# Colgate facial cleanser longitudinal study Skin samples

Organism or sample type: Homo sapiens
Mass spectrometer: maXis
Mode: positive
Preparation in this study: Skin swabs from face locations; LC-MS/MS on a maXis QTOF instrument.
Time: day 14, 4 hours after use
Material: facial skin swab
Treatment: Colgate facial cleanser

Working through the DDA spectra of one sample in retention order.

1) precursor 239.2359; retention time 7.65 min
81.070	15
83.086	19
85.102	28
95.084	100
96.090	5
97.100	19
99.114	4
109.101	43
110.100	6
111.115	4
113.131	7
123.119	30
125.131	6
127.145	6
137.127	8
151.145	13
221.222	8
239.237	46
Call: Ion formula C16H31O+; adduct and structure open. Likely class: Fatty Acyls.
Annotated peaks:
239.237: precursor
125.131: C9H17+ loss of C7H14O
113.131: C8H17+ loss of C8H14O
111.115: C8H15+ loss of C8H16O
109.101: C8H13+ loss of C8H18O
97.100: C7H13+ loss of C9H18O
95.084: C7H11+ loss of C9H20O
83.086: C6H11+ loss of C10H20O
81.070: C6H9+ loss of C10H22O

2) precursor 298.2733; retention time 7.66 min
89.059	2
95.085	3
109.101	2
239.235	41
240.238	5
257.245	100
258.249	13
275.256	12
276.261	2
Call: Ion formula C18H36NO2+; adduct and structure open.
Annotated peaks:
257.245: C16H33O2+ loss of C2H3N
239.235: C16H31O+ loss of C2H5NO

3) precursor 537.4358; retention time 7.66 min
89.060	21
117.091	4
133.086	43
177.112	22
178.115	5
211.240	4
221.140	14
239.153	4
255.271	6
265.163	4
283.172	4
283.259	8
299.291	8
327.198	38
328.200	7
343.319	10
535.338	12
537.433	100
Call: Likely formula C29H60O8 ([M+H]+, ion C29H61O8+).
Annotated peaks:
537.433: precursor
343.319: C21H43O3+ loss of C8H18O5
327.198: C14H31O8+
299.291: C19H39O2+
283.172: C12H27O7+
265.163: C12H25O6+
211.240: C15H31+
117.091: C6H13O2+
Candidates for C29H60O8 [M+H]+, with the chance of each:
0.29 CCCCCCCCCCCCCCCOCCOCCOCCOCCOCCOCCOCCO
0.71 not listed

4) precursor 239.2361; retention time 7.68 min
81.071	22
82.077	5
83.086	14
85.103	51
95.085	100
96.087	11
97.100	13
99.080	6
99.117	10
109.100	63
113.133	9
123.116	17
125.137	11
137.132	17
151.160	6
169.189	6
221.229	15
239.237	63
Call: Ion formula C16H31O+; adduct and structure open. Likely class: Fatty Acyls.
Annotated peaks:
239.237: precursor
137.132: C10H17+ loss of C6H14O
123.116: C9H15+ loss of C7H16O
113.133: C8H17+ loss of C8H14O
109.100: C8H13+ loss of C8H18O
99.117: C7H15+ loss of C9H16O
99.080: C6H11O+ loss of C10H20
97.100: C7H13+ loss of C9H18O
95.085: C7H11+ loss of C9H20O
83.086: C6H11+ loss of C10H20O

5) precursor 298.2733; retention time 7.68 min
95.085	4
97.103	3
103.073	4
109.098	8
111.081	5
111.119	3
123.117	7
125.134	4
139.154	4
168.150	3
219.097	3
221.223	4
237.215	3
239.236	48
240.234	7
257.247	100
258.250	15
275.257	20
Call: Ion formula C18H36NO2+; adduct and structure open.
Annotated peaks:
257.247: C16H33O2+ loss of C2H3N
239.236: C16H31O+ loss of C2H5NO
123.117: C9H15+ loss of C9H21NO2
111.081: C7H11O+ loss of C11H25NO
95.085: C7H11+

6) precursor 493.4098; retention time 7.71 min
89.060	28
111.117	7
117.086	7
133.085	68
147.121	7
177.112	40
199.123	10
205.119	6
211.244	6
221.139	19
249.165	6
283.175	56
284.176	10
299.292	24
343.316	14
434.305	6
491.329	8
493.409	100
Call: Likely formula C27H56O7 ([M+H]+, ion C27H57O7+). Likely class: Organooxygen compounds.
Annotated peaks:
493.409: precursor
343.316: C21H43O3+ loss of C6H14O4
299.292: C19H39O2+ loss of C8H18O5
283.175: C12H27O7+
111.117: C8H15+
Candidates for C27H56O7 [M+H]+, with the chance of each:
0.45 CCCCCCCCCCCCCCCOCCOCCOCCOCCOCCOCCO
0.04 CC(C)CCCC(C)CCCC(C)CCOCCOCCOCCOCCOCCOCCO
0.51 not listed

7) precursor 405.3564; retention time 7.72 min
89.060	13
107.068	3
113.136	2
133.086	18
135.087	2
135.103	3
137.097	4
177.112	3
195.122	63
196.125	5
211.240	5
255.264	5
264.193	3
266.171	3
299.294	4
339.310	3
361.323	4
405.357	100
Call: Likely formula C23H48O5 ([M+H]+, ion C23H49O5+).
Annotated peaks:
405.357: precursor
299.294: C19H39O2+ loss of C4H10O3
211.240: C15H31+ loss of C8H18O5
195.122: C8H19O5+
137.097: C9H13O+
Candidates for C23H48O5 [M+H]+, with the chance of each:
0.30 2-[2-[2-(2-pentadecoxyethoxy)ethoxy]ethoxy]ethanol, CCCCCCCCCCCCCCCOCCOCCOCCOCCO
0.04 1-[2-[2-[2-(2-heptoxyethoxy)ethoxy]ethoxy]ethoxy]octane, CCCCCCCCOCCOCCOCCOCCOCCCCCCC
0.03 1-[2-[2-[2-(2-pentoxyethoxy)ethoxy]ethoxy]ethoxy]decane, CCCCCCCCCCOCCOCCOCCOCCOCCCCC
0.63 not listed

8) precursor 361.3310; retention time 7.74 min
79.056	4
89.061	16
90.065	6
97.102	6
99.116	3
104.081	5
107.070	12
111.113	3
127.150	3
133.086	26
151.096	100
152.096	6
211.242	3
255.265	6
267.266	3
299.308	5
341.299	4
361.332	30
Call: Ion formula C21H45O4+; adduct and structure open.
Annotated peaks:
361.332: precursor
255.265: C17H35O+ loss of C4H10O3
151.096: C6H15O4+
107.070: C4H11O3+
97.102: C7H13+

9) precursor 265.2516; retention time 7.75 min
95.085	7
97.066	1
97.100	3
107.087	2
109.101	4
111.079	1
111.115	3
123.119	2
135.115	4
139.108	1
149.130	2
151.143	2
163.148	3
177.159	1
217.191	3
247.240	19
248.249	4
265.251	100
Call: Ion formula C18H33O+; adduct and structure open. May be an in-source fragment.
Annotated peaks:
265.251: precursor
247.240: C18H31+ loss of H2O
163.148: C12H19+ loss of C6H14O
149.130: C11H17+ loss of C7H16O
111.079: C7H11O+ loss of C11H22
109.101: C8H13+ loss of C10H20O
97.100: C7H13+ loss of C11H20O
95.085: C7H11+ loss of C11H22O

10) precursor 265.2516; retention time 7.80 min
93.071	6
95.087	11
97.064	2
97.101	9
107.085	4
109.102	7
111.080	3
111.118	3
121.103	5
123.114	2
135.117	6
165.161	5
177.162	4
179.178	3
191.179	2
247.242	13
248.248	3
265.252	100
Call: Ion formula C18H33O+; adduct and structure open.
Annotated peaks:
265.252: precursor
247.242: C18H31+ loss of H2O
191.179: C14H23+ loss of C4H10O
179.178: C13H23+ loss of C5H10O
177.162: C13H21+ loss of C5H12O
135.117: C10H15+ loss of C8H18O
111.080: C7H11O+ loss of C11H22
109.102: C8H13+ loss of C10H20O
107.085: C8H11+ loss of C10H22O
97.101: C7H13+ loss of C11H20O
97.064: C6H9O+ loss of C12H24
93.071: C7H9+ loss of C11H24O

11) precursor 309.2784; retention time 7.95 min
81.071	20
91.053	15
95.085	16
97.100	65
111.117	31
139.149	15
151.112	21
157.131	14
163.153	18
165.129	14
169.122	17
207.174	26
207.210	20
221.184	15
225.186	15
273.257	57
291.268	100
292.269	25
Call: Ion formula C20H37O2+; adduct and structure open.
Annotated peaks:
291.268: C20H35O+ loss of H2O
273.257: C20H33+ loss of 2 H2O
207.210: C15H27+ loss of C5H10O2
207.174: C14H23O+ loss of C6H14O
169.122: C10H17O2+ loss of C10H20
151.112: C10H15O+ loss of C10H22O
111.117: C8H15+ loss of C12H22O2
97.100: C7H13+
95.085: C7H11+
91.053: C7H7+
81.071: C6H9+

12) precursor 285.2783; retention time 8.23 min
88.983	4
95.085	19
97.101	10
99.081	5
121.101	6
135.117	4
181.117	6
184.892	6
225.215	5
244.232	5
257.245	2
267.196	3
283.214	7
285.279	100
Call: Ion formula C18H37O2+; adduct and structure open.
Annotated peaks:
285.279: precursor
257.245: C16H33O2+ loss of C2H4
135.117: C10H15+ loss of C8H22O2
121.101: C9H13+ loss of C9H24O2
99.081: C6H11O+ loss of C12H26O
97.101: C7H13+ loss of C11H24O2
95.085: C7H11+ loss of C11H26O2
Candidates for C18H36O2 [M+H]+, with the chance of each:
0.14 octadec-9-ene-1,12-diol, CCCCCCC(O)CC=CCCCCCCCCO
0.04 CC(C)(C)COC(C(O)C1CCCC1(C)C)C(C)(C)C
0.82 not listed

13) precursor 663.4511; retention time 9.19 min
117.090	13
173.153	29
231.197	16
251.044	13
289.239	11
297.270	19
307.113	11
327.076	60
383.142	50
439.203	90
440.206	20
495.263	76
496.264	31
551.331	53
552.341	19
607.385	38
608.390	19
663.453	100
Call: [M+H]+ of C42H63O4P. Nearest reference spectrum Tris(2,4-di-tert-butylphenyl)phosphate, CC(C)(C)c1cc(C(C)(C)C)ccc1OP(=O)(Oc1ccc(C(C)(C)C)cc1C(C)(C)C)Oc1ccc(C(C)(C)C)cc1C(C)(C)C; the fit is partial, so an isomer is as likely.
Annotated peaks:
663.453: precursor
495.263: C30H40O4P+ loss of C12H24
439.203: C26H32O4P+
383.142: C22H24O4P+

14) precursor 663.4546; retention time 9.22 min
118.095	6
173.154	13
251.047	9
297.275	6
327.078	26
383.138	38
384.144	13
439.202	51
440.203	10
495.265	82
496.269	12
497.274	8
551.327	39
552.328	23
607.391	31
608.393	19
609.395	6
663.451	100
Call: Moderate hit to Tris(2,4-di-tert-butylphenyl)phosphate, CC(C)(C)c1ccc(OP(=O)(Oc2ccc(C(C)(C)C)cc2C(C)(C)C)Oc2ccc(C(C)(C)C)cc2C(C)(C)C)c(C(C)(C)C)c1; C42H63O4P as [M+H]+. The formula is firmer than the structure.
Annotated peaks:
663.451: precursor
607.391: C38H56O4P+ loss of C4H8
551.327: C34H48O4P+ loss of C8H16
495.265: C30H40O4P+ loss of C12H24
439.202: C26H32O4P+
383.138: C22H24O4P+

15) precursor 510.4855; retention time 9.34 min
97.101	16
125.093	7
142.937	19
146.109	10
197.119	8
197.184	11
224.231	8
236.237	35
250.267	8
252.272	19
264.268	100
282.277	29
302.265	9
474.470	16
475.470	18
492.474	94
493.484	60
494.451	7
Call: ceramide; Cer 32:1;O2; C32H63NO3; [M+H]+.
Annotated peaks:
494.451: C31H60NO3+ loss of CH4
492.474: C32H62NO2+ loss of H2O
302.265: C17H36NO3+
282.277: C18H36NO+
264.268: C18H34N+
236.237: C16H30N+
97.101: C7H13+

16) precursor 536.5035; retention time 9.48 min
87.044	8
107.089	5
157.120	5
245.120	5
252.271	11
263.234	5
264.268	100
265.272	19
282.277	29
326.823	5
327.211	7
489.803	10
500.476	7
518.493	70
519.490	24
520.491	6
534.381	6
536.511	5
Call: Level 3: Cer 18:1;O2/16:1 | C34H65NO3 | [M+H]+. Double-bond positions are not determined.
Annotated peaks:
518.493: C34H64NO2+ loss of H2O
500.476: C34H62NO+ loss of 2 H2O
282.277: C18H36NO+
264.268: C18H34N+
263.234: C18H31O+
157.120: C9H17O2+
87.044: C4H7O2+

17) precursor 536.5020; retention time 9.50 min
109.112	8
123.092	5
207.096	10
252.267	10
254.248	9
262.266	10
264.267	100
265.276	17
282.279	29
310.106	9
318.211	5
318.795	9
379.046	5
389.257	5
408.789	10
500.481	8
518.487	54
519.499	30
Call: Cer 18:1;O2/16:1, C34H65NO3, [M+H]+; ceramide by its class-specific fragments. Double-bond positions are not determined.
Annotated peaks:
518.487: C34H64NO2+ loss of H2O
500.481: C34H62NO+ loss of 2 H2O
282.279: C18H36NO+
264.267: C18H34N+
254.248: C16H32NO+
252.267: C17H34N+

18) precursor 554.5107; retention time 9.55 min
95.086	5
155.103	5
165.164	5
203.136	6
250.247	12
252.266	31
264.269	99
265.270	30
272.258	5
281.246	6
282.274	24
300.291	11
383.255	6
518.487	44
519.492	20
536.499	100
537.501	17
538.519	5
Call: Likely formula C34H67NO4 ([M+H]+, ion C34H68NO4+). Likely class: Organooxygen compounds.
Annotated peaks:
536.499: C34H66NO3+ loss of H2O
518.487: C34H64NO2+ loss of 2 H2O
281.246: C18H33O2+
272.258: C16H34NO2+
264.269: C18H34N+
252.266: C17H34N+
165.164: C12H21+
95.086: C7H11+

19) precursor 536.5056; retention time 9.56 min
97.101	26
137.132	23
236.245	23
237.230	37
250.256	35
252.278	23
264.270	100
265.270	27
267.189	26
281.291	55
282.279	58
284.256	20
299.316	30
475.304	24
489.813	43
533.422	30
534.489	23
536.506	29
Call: Lipid: Cer 18:1;O2/16:1 (C34H65NO3, [M+H]+).
Annotated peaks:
536.506: precursor
284.256: C17H34NO2+
282.279: C18H36NO+
137.132: C10H17+
97.101: C7H13+
